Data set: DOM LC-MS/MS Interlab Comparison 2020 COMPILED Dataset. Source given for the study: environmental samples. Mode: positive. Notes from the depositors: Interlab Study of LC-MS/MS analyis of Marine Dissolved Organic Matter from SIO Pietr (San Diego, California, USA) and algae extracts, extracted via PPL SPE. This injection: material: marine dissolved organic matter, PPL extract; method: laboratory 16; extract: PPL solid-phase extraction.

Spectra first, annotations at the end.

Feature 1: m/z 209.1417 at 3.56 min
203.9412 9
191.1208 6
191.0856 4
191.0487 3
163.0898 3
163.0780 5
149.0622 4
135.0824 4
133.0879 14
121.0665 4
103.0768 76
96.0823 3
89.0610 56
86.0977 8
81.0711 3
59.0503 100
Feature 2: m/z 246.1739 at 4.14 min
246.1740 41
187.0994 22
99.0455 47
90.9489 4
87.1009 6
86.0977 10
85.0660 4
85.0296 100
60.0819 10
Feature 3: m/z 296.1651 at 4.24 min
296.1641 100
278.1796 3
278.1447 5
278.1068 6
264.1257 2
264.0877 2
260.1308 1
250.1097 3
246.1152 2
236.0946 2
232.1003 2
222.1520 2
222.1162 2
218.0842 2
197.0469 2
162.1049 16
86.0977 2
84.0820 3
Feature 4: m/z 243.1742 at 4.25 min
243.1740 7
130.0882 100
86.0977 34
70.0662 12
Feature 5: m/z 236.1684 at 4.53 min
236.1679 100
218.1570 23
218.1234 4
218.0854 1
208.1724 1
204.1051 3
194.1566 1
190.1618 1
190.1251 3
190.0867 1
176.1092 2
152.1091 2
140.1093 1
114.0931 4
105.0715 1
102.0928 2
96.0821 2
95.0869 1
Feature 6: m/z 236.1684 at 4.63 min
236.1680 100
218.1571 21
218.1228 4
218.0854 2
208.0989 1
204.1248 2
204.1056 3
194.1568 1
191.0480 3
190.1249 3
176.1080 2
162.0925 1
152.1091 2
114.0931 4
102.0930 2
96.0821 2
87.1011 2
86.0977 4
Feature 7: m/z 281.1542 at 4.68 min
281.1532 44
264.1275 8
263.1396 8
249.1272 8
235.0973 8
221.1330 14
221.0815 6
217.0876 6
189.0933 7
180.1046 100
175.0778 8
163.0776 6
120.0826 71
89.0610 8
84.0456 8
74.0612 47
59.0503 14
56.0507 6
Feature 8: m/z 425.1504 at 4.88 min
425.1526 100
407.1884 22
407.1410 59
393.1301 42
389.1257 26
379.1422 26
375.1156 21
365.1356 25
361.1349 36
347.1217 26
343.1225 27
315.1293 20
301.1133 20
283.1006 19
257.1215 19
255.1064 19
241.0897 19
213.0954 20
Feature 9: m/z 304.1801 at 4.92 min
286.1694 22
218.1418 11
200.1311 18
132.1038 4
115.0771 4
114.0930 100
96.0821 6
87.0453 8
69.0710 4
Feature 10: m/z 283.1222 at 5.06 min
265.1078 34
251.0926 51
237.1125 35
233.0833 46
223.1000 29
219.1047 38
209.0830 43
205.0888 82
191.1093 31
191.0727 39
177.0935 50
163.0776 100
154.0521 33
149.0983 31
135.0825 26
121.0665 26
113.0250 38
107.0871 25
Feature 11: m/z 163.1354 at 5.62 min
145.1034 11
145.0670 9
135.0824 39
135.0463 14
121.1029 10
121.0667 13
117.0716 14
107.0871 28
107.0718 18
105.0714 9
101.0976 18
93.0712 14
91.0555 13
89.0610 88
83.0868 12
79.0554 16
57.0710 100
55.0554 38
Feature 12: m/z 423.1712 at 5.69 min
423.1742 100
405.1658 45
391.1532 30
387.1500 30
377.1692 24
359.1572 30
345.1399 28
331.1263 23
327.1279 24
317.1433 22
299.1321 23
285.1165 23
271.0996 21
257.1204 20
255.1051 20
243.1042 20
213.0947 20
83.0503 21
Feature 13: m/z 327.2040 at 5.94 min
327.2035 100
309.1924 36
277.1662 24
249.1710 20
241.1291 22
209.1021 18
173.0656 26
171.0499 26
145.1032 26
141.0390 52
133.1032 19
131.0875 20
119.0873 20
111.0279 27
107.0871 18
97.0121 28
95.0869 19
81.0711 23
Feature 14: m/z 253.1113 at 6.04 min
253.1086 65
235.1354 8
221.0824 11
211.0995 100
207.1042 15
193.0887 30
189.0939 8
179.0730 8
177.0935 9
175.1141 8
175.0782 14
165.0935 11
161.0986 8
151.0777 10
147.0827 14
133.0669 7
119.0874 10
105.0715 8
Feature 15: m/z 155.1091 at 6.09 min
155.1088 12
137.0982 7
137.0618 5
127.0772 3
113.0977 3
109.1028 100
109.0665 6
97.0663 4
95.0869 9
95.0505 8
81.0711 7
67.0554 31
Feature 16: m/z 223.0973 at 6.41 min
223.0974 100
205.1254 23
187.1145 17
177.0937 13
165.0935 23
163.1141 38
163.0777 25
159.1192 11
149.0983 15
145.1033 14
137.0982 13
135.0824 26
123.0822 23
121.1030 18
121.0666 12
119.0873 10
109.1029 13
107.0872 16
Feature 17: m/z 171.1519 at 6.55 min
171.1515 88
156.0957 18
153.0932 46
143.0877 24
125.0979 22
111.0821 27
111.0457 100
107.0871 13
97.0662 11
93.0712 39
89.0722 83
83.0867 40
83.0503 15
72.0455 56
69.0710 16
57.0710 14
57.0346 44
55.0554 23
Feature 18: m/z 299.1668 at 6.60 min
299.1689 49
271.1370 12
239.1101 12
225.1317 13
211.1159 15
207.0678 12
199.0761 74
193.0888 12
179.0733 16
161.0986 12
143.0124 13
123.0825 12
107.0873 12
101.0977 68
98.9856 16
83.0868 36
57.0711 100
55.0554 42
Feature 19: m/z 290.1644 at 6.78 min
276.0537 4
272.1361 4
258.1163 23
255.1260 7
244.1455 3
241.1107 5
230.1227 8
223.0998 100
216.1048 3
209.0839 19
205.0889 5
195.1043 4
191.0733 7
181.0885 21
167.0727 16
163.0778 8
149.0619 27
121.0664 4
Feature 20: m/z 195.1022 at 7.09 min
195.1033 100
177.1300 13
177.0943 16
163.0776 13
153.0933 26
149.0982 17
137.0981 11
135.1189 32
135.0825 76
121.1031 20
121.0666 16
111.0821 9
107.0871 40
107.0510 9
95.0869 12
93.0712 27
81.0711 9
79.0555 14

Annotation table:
1 (209.1417): No annotation.
2 (246.1739): Unassigned.
3 (296.1651): Unknown.
4 (243.1742): Not annotated.
5 (236.1684): Unknown.
6 (236.1684): No confident match or formula.
7 (281.1542): Unassigned.
8 (425.1504): No confident match or formula.
9 (304.1801): No annotation.
10 (283.1222): No annotation.
11 (163.1354): Not annotated.
12 (423.1712): No annotation.
13 (327.2040): Unassigned.
14 (253.1113): Unassigned.
15 (155.1091): No confident match or formula.
16 (223.0973): No annotation.
17 (171.1519): No confident match or formula.
18 (299.1668): Not annotated.
19 (290.1644): Unknown.
20 (195.1022): Unknown.
